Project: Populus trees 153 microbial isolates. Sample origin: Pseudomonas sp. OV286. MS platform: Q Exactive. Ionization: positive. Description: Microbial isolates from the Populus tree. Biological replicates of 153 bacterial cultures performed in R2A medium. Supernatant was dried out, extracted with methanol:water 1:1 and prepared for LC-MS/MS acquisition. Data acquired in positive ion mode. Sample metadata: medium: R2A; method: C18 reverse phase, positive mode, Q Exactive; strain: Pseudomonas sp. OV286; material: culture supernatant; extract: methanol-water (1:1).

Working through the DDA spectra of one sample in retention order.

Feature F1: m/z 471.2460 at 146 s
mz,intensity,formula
148.061,999,C5H10NO4+
247.129,678,C10H19N2O5+
197.129,201,C10H17N2O2+
130.050,172,C5H8NO3+
211.144,136,C11H19N2O2+
296.197,118,C15H26N3O3+
324.193,107,C16H26N3O4+
183.150,97,C10H19N2O+
359.193,95,C15H27N4O6+
358.198,84,C16H28N3O6+
225.124,75,C11H17N2O3+
129.102,71,
102.055,71,C4H8NO2+
254.150,61,C12H20N3O3+
229.119,60,C10H17N2O4+
171.077,51,C7H11N2O3+
143.118,51,C7H15N2O+
110.072,47,C5H8N3+
ID: Ion C21H35N4O8+, likely [M+H]+ of C21H34N4O8; structure open. Class: Polypeptides. (p = 0.96)

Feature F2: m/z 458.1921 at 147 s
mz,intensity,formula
283.145,999,C17H19N2O2+
136.076,887,C8H10NO+
120.081,581,
298.156,315,C17H20N3O2+
311.124,252,C14H19N2O6+
198.076,250,C9H12NO4+
183.150,210,C10H19N2O+
302.171,184,
229.155,154,C11H21N2O3+
211.145,150,C11H19N2O2+
148.061,116,C5H10NO4+
284.148,115,
299.159,101,
129.102,89,
326.150,85,C18H20N3O3+
344.164,81,
227.103,71,C10H15N2O4+
169.076,68,C11H9N2+
ID: Ion C23H28N3O7+, likely [M+H]+ of C23H27N3O7; structure open. (p = 0.98).
Candidates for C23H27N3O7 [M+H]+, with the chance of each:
- Phe-Tyr-Glu, NC(Cc1ccccc1)C(=O)NC(Cc1ccc(O)cc1)C(=O)NC(CCC(=O)O)C(=O)O 0.44
- Tyr-Phe-Glu, NC(Cc1ccc(O)cc1)C(=O)NC(Cc1ccccc1)C(=O)NC(CCC(=O)O)C(=O)O 0.05
- other 0.51

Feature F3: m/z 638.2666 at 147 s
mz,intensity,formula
360.104,999,C13H18N3O9+
231.062,511,C8H11N2O6+
277.119,421,C14H17N2O4+
344.146,400,C14H22N3O7+
245.077,288,C9H13N2O6+
525.183,211,C22H29N4O11+
638.267,211,C28H40N5O12+ precursor
342.094,208,C13H16N3O8+
445.194,190,C18H29N4O9+
427.183,162,C18H27N4O8+
332.109,158,C12H18N3O8+
166.087,155,C9H12NO2+
473.190,138,
185.056,135,C7H9N2O4+
229.119,131,C10H17N2O4+
507.174,122,C22H27N4O10+
217.082,122,C8H13N2O5+
318.145,121,C16H20N3O4+
ID: Ion C28H40N5O12+, likely [M+H]+ of C28H39N5O12; structure open. Class: Carboxylic acids and derivatives. (p = 0.99)

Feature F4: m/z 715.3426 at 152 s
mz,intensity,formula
433.209,999,
715.339,723,C33H47N8O10+ precursor
127.087,570,C6H11N2O+
155.082,396,C7H11N2O2+
336.156,373,
561.268,308,
490.230,241,C23H32N5O7+
493.242,207,
391.198,194,
129.102,177,
380.194,155,C17H26N5O5+
171.077,154,C7H11N2O3+
169.098,151,C8H13N2O2+
183.150,130,C10H19N2O+
110.072,129,C5H8N3+
658.321,125,C31H44N7O9+ (loss of C2H3NO)
325.151,116,
226.119,115,C10H16N3O3+
ID: Ion C33H47N8O10+, likely [M+H]+ of C33H46N8O10; structure open. (p = 0.95)

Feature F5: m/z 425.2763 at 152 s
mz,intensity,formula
197.129,999,C10H17N2O2+
310.213,427,C16H28N3O3+
211.144,389,C11H19N2O2+
169.134,319,C9H17N2O+
425.276,192,C21H37N4O5+ precursor
116.071,186,C5H10NO2+
183.149,163,C10H19N2O+
229.155,152,C11H21N2O3+
326.208,127,C16H28N3O4+ (loss of C5H9NO)
198.132,59,
311.216,44,
295.177,37,
282.218,34,
408.203,32,
ID: Ion C21H37N4O5+, likely [M+H]+ of C21H36N4O5; structure open. (p = 1.00)

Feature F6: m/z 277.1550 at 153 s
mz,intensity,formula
166.087,999,C9H12NO2+
120.081,938,
136.076,726,C8H10NO+
231.113,698,C13H15N2O2+ (loss of C2H6O)
277.155,438,C15H21N2O3+ precursor
249.160,328,C14H21N2O2+ (loss of CO)
213.923,292,
204.139,186,C13H18NO+ (loss of C2H3NO2)
186.092,102,C12H12NO+ (loss of C3H9NO2)
214.107,101,
107.049,92,C7H7O+
171.113,91,C8H15N2O2+
167.090,88,
115.076,81,C6H11O2+
232.133,75,C14H18NO2+ (loss of CH3NO)
232.117,68,
121.084,67,
236.939,59,
ID: Composition C15H21N2O3+; not identified further. (p = 1.00).
Candidates, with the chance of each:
- Cyclo(Tyr-Leu), CC(C)CC1NC(=O)C(Cc2ccc(O)cc2)NC1=O as [M+H]+ 0.20
- CCC(C)C1NC(=O)C(Cc2ccc(O)cc2)NC1=O as [M+H]+ 0.20
- H-Leu-Tyr-OH, CC(C)CC(N)C(=O)NC(Cc1ccc(O)cc1)C(=O)O as [M+H-H2O]+ 0.03
- other 0.57

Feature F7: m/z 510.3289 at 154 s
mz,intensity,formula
213.124,999,C10H17N2O3+
199.144,164,C10H19N2O2+
197.129,152,C10H17N2O2+
116.071,86,C5H10NO2+
296.197,79,C15H26N3O3+
215.139,76,C10H19N2O3+
110.071,67,C5H8N3+
214.127,64,
169.134,53,C9H17N2O+
312.192,51,C15H26N3O4+
129.102,48,
120.081,43,
229.155,38,
136.076,36,
171.150,33,
ID: Ion C25H44N5O6+, likely [M+H]+ of C25H43N5O6; structure open. Class: Polypeptides. (p = 0.98).
Candidates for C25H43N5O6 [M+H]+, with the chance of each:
- CC(C)C(N)C(=O)NC(C(=O)NC(C(=O)N1CCCC1C(=O)N1CCCC1C(=O)O)C(C)C)C(C)C 0.49
- CC(C)C(N)C(=O)NC(C(=O)N1CCCC1C(=O)NC(C(=O)N1CCCC1C(=O)O)C(C)C)C(C)C 0.03
- other 0.48

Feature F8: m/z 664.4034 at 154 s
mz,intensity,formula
213.124,999,C10H17N2O3+
353.219,522,C17H29N4O4+
424.292,391,
325.224,315,C16H29N4O3+
452.287,309,C22H38N5O5+
254.150,199,C12H20N3O3+
407.266,165,
197.129,135,C10H17N2O2+
169.134,121,C9H17N2O+
308.197,97,C16H26N3O3+
226.155,94,C11H20N3O2+
155.082,76,C7H11N2O2+
379.271,73,
296.197,65,C15H26N3O3+
116.071,60,C5H10NO2+
214.127,56,
354.222,54,
425.296,52,
ID: Ion C32H54N7O8+, likely [M+H]+ of C32H53N7O8; structure open. Class: Polypeptides. (p = 0.97)

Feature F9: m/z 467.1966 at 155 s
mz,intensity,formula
336.156,999,C16H22N3O5+
171.077,267,C7H11N2O3+
104.053,164,C4H10NS+
467.197,146,C21H31N4O6S+ precursor
217.101,117,
245.096,112,
223.108,101,C11H15N2O3+
337.159,89,
302.117,74,
178.086,65,C10H12NO2+
166.087,61,C9H12NO2+
197.092,54,C9H13N2O3+
143.082,47,C6H11N2O2+
291.171,45,C16H23N2O3+
120.081,35,
136.076,34,
177.102,34,
ID: Ion C21H31N4O6S+, likely [M+H]+ of C21H30N4O6S; structure open. (p = 1.00).
Candidates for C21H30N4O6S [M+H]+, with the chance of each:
- CSCCC(N)C(=O)N1CC(O)CC1C(=O)NCC(=O)NC(Cc1ccccc1)C(=O)O (in silico) 0.17
- other 0.83

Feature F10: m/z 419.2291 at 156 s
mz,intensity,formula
155.082,999,C7H11N2O2+
320.161,531,C16H22N3O4+ (loss of C5H9NO)
127.087,341,C6H11N2O+
254.150,259,C12H20N3O3+
188.071,190,C11H10NO2+
226.155,167,C11H20N3O2+
169.134,163,C9H17N2O+
419.231,150,C21H31N4O5+ precursor
197.129,135,C10H17N2O2+
120.081,127,
205.098,104,C11H13N2O2+
166.087,82,C9H12NO2+
320.124,75,C15H18N3O5+ (loss of C6H13N)
129.102,68,
265.155,57,C14H21N2O3+
321.165,54,
187.108,49,C8H15N2O3+
156.085,48,
ID: Ion C21H31N4O5+, likely [M+H]+ of C21H30N4O5; structure open. Class: Polypeptides. (p = 0.91)

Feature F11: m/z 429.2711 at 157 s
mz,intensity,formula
185.092,999,C8H13N2O3+
197.129,738,C10H17N2O2+
211.144,728,C11H19N2O2+
157.097,682,C7H13N2O2+
330.203,563,C15H28N3O5+ (loss of C5H9NO)
183.149,537,C10H19N2O+
188.071,531,C11H10NO2+
298.177,500,C14H24N3O4+
169.134,325,C9H17N2O+
129.102,323,
245.186,308,C12H25N2O3+
159.092,305,C10H11N2+
120.081,278,
116.071,272,C5H10NO2+
205.098,240,C11H13N2O2+
110.071,228,C5H8N3+
367.140,207,
229.155,197,C11H21N2O3+
ID: Composition C20H37N4O6+; not identified further. (p = 0.99)

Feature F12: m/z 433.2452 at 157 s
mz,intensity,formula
169.097,999,C8H13N2O2+
141.102,549,C7H13N2O+
197.129,387,C10H17N2O2+
268.166,340,C13H22N3O3+
169.134,254,C9H17N2O+
362.208,254,C19H28N3O4+ (loss of C3H5NO)
334.177,182,C17H24N3O4+ (loss of C5H9NO)
433.245,180,C22H33N4O5+ precursor
265.155,164,C14H21N2O3+
166.087,91,C9H12NO2+
240.171,67,C12H22N3O2+
170.101,50,
120.081,43,
237.124,37,
363.211,31,
ID: Ion C22H33N4O5+, likely [M+H]+ of C22H32N4O5; structure open. Class: Polypeptides. (p = 0.98)

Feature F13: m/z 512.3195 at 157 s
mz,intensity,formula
512.320,999,C23H42N7O6+ precursor
175.119,158,C6H15N4O2+
271.177,71,C12H23N4O3+
158.093,47,C6H12N3O2+
213.124,35,C10H17N2O3+
268.141,29,C11H18N5O3+
116.071,23,C5H10NO2+
156.113,21,C7H14N3O+
214.127,20,
399.236,18,C17H31N6O5+
115.087,17,C5H11N2O+
120.081,15,
112.087,14,C5H10N3+
197.129,12,C10H17N2O2+
129.102,11,
287.137,11,
110.071,11,C5H8N3+
338.208,10,C17H28N3O4+
ID: Ion C23H42N7O6+, likely [M+H]+ of C23H41N7O6; structure open. Class: Polypeptides. (p = 0.97)

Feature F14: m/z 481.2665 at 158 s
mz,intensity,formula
201.124,999,C9H17N2O3+
173.129,536,C8H17N2O2+
281.150,259,C14H21N2O4+
182.081,145,C9H12NO3+
255.171,82,C13H23N2O3+
300.192,78,C14H26N3O4+
254.150,65,C12H20N3O3+
202.127,58,
339.240,37,
ID: Ion C23H37N4O7+, likely [M+H]+ of C23H36N4O7; structure open. (p = 1.00).
Candidates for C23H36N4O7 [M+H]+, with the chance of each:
- CCC(C)C(NC(=O)C(N)CO)C(=O)NC(C(=O)NC(Cc1ccc(O)cc1)C(=O)O)C(C)C (in silico) 0.06
- CC(C)CC(NC(=O)C(N)CO)C(=O)NC(C(=O)NC(Cc1ccc(O)cc1)C(=O)O)C(C)C (in silico) 0.04
- other 0.90

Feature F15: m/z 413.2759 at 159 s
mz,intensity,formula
169.097,999,C8H13N2O2+
141.102,620,C7H13N2O+
211.144,352,C11H19N2O2+
342.239,343,C17H32N3O4+ (loss of C3H5NO)
282.182,307,C14H24N3O3+
183.149,263,C10H19N2O+
245.186,203,C12H25N2O3+
413.276,162,C20H37N4O5+ precursor
254.187,50,C13H24N3O2+
170.101,48,
343.243,45,
120.081,31,
ID: Ion C20H37N4O5+, likely [M+H]+ of C20H36N4O5; structure open. Class: Polypeptides. (p = 0.99)

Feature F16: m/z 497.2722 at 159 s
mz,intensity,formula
269.161,999,C12H21N4O3+
110.071,845,C5H8N3+
120.081,360,
251.151,331,C12H19N4O2+
497.273,326,C22H37N6O7+ precursor
366.178,316,C16H24N5O5+
169.097,300,C8H13N2O2+
156.077,240,C6H10N3O2+
141.102,231,C7H13N2O+
245.129,219,C14H17N2O2+
229.155,177,C11H21N2O3+
338.183,174,C15H24N5O4+
382.245,162,C18H32N5O4+
217.134,159,C13H17N2O+
298.177,121,C14H24N3O4+
197.129,120,C10H17N2O2+
201.124,108,C9H17N2O3+
426.203,92,
ID: Ion C22H37N6O7+, likely [M+H]+ of C22H36N6O7; structure open. Class: Polypeptides. (p = 0.94)

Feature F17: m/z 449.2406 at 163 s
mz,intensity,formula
336.156,999,C16H22N3O5+
171.077,280,C7H11N2O3+
449.240,176,C22H33N4O6+ precursor
227.139,133,C11H19N2O3+
337.160,109,
120.081,109,
199.144,103,C10H19N2O2+
223.108,103,C11H15N2O3+
261.070,96,
166.087,67,C9H12NO2+
200.139,64,C9H18N3O2+
129.102,47,
143.082,46,C6H11N2O2+
302.171,43,C13H24N3O5+
156.077,35,
263.139,31,
ID: Ion C22H33N4O6+, likely [M+H]+ of C22H32N4O6; structure open. Class: Carboxylic acids and derivatives. (p = 0.97)

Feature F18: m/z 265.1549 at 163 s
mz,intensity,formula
166.087,999,C9H12NO2+ (loss of C5H9NO)
120.081,436,
157.050,111,
265.155,110,C14H21N2O3+ precursor
167.090,62,
219.150,55,C13H19N2O+ (loss of CH2O2)
ID: Composition C14H21N2O3+; not identified further. Class: Carboxylic acids and derivatives. (p = 1.00)

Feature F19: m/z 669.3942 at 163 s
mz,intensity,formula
481.277,999,C22H37N6O6+
453.283,985,
311.172,710,
368.194,630,C16H26N5O5+
499.288,508,C22H39N6O7+
283.177,475,C13H23N4O3+
669.395,327,C30H53N8O9+ precursor
424.256,322,
436.256,286,
566.367,286,C27H48N7O6+
556.304,272,
212.103,263,C9H14N3O3+
594.361,263,C28H48N7O7+ (loss of C2H5NO2)
340.199,250,C15H26N5O4+
229.130,249,C9H17N4O3+
382.209,207,C17H28N5O5+
463.267,201,
482.281,200,
ID: Ion C30H53N8O9+, likely [M+H]+ of C30H52N8O9; structure open. Class: Polypeptides. (p = 0.90)

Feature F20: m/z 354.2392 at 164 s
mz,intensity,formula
167.155,999,C10H19N2+
195.149,839,C11H19N2O+
223.144,803,C12H19N2O2+
257.186,248,C13H25N2O3+ (loss of C5H7NO)
354.239,175,C18H32N3O4+ precursor
168.158,65,
224.148,60,
196.153,59,
ID: Ion C18H32N3O4+, likely [M+H]+ of C18H31N3O4; structure open. Class: Carboxylic acids and derivatives. (p = 0.92)

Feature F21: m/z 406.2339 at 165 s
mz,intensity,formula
197.165,999,C11H21N2O+
169.170,451,C10H21N2+
141.102,260,C7H13N2O+
225.160,244,C12H21N2O2+
182.081,89,C9H12NO3+
198.169,74,
100.112,70,C6H14N+
213.124,67,C10H17N2O3+
120.081,64,
279.134,63,C14H19N2O4+
293.150,58,C15H21N2O4+
129.102,56,
136.076,50,C8H10NO+
197.129,47,C10H17N2O2+
364.185,46,
165.055,37,
116.071,34,
ID: Ion C21H32N3O5+, likely [M+H]+ of C21H31N3O5; structure open. (p = 0.95)

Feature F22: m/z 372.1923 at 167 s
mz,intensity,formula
201.139,999,C13H17N2+
257.129,560,C15H17N2O2+
229.134,522,C14H17N2O+
275.139,270,C15H19N2O3+ (loss of C5H7NO)
132.081,252,C9H10N+
128.071,215,C6H10NO2+
202.142,75,
372.192,71,C20H26N3O4+ precursor
230.137,51,
258.132,48,
120.081,35,
ID: Ion C20H26N3O4+, likely [M+H]+ of C20H25N3O4; structure open. (p = 0.98)

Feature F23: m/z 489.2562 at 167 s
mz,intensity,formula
312.156,999,C14H22N3O5+
245.077,842,C9H13N2O6+
201.124,667,C9H17N2O3+
227.067,430,C9H11N2O5+
294.145,407,C14H20N3O4+
229.119,363,C10H17N2O4+
340.151,362,C15H22N3O6+
245.186,265,C12H25N2O3+
132.102,257,C6H14NO2+
330.166,222,C14H24N3O6+
358.161,202,C15H24N3O7+
229.155,174,C11H21N2O3+
217.134,146,C13H17N2O+
120.081,145,
245.129,144,C14H17N2O2+
233.129,138,C13H17N2O2+
185.092,133,C8H13N2O3+
261.124,126,C14H17N2O3+
ID: Ion C21H37N4O9+, likely [M+H]+ of C21H36N4O9; structure open. (p = 0.98)

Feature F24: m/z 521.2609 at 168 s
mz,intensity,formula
358.198,999,C16H28N3O6+
227.103,779,C10H15N2O4+
233.129,555,C13H17N2O2+
261.124,453,C14H17N2O3+
243.134,349,C11H19N2O4+
136.076,305,C8H10NO+
521.261,295,C25H37N4O8+ precursor
390.166,223,C19H24N3O6+
199.108,191,C9H15N2O3+
477.283,115,
359.201,109,
197.129,99,C10H17N2O2+
340.187,91,C16H26N3O5+
408.177,73,C19H26N3O7+
102.055,71,C4H8NO2+
261.144,65,C11H21N2O5+
245.113,53,C10H17N2O5+
263.139,46,C14H19N2O3+
ID: Ion C25H37N4O8+, likely [M+H]+ of C25H36N4O8; structure open. (p = 0.99)

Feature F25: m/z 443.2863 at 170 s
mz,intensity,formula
199.108,999,C9H15N2O3+
171.113,817,C8H15N2O2+
312.192,751,C15H26N3O4+
211.144,644,C11H19N2O2+
342.239,559,C17H32N3O4+
443.287,544,C21H39N4O6+ precursor
330.203,476,C15H28N3O5+
183.149,467,C10H19N2O+
245.186,467,C12H25N2O3+
294.182,152,C15H24N3O3+
215.139,116,C10H19N2O3+
233.150,110,C10H21N2O4+
425.276,92,C21H37N4O5+ (loss of H2O)
329.216,85,
155.082,79,C7H11N2O2+
313.196,70,
132.102,69,C6H14NO2+
184.153,69,
ID: Ion C21H39N4O6+, likely [M+H]+ of C21H38N4O6; structure open. (p = 0.99)

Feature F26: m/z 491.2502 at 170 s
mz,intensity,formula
344.182,999,C15H26N3O6+
227.103,718,C10H15N2O4+
245.129,682,C14H17N2O2+
217.134,650,C13H17N2O+
229.119,374,C10H17N2O4+
491.251,303,C24H35N4O7+ precursor
120.081,261,
374.172,241,C19H24N3O5+
246.132,180,
199.108,153,C9H15N2O3+
183.113,110,C9H15N2O2+
345.185,93,
326.171,87,C15H24N3O5+
392.182,82,C19H26N3O6+ (loss of C5H9NO)
247.129,82,C10H19N2O5+
102.055,72,C4H8NO2+
263.139,62,C14H19N2O3+
218.137,53,
ID: Ion C24H35N4O7+, likely [M+H]+ of C24H34N4O7; structure open. Class: Polypeptides. (p = 0.98).
Candidates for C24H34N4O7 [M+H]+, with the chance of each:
- CC(C)C(NC(=O)C(CCC(=O)O)NC(=O)C1CCCN1C(=O)C(N)Cc1ccccc1)C(=O)O (in silico) 0.23
- other 0.77

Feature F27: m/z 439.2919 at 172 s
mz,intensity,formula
326.208,999,C16H28N3O4+
183.149,545,C10H19N2O+
211.144,508,C11H19N2O2+
229.155,432,C11H21N2O3+
327.211,113,
126.055,68,C6H8NO2+
439.292,67,C22H39N4O5+ precursor
212.148,39,
184.153,33,
230.159,31,
ID: Ion C22H39N4O5+, likely [M+H]+ of C22H38N4O5; structure open. Class: Polypeptides. (p = 1.00).
Candidates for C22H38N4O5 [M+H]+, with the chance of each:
- CC(C)CC(N)C(=O)N1CCCC1C(=O)N1CCCC1C(=O)NC(CC(C)C)C(=O)O 0.09
- CCC(C)C(N)C(=O)N1CCCC1C(=O)N1CCCC1C(=O)NC(CC(C)C)C(=O)O (in silico) 0.07
- CCC(C)C(NC(=O)C1CCCN1C(=O)C1CCCN1C(=O)C(N)CC(C)C)C(=O)O (in silico) 0.04
- CCC(C)C(N)C(=O)N1CCCC1C(=O)N1CCCC1C(=O)NC(C(=O)O)C(C)CC (in silico) 0.04
- other 0.76

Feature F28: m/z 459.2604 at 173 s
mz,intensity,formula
360.192,999,C19H26N3O4+ (loss of C5H9NO)
169.134,703,C9H17N2O+
197.129,604,C10H17N2O2+
263.139,528,C14H19N2O3+
361.196,117,
126.055,61,C6H8NO2+
459.259,50,C24H35N4O5+ precursor
264.143,41,
198.132,37,
300.192,35,
158.097,34,
195.113,33,
ID: Ion C24H35N4O5+, likely [M+H]+ of C24H34N4O5; structure open. Class: Polypeptides. (p = 0.99).
Candidates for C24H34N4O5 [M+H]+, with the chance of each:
- CC(C)C(N)C(=O)N1CCCC1C(=O)N1CCCC1C(=O)NC(Cc1ccccc1)C(=O)O (in silico) 0.23
- other 0.77

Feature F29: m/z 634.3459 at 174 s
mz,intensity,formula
211.144,999,C11H19N2O2+
183.149,754,C10H19N2O+
340.187,587,C16H26N3O5+
521.261,510,C25H37N4O8+
293.113,462,C14H17N2O5+
634.346,265,C31H48N5O9+ precursor
453.271,257,C22H37N4O6+
243.134,216,C11H19N2O4+
324.229,178,C17H30N3O3+
311.124,148,C14H19N2O6+
215.139,101,C10H19N2O3+
522.264,93,
425.276,81,
212.148,69,
341.191,64,
306.218,58,C17H28N3O2+
247.108,49,C13H15N2O3+
182.081,45,C9H12NO3+
ID: Ion C31H48N5O9+, likely [M+H]+ of C31H47N5O9; structure open. (p = 0.95)
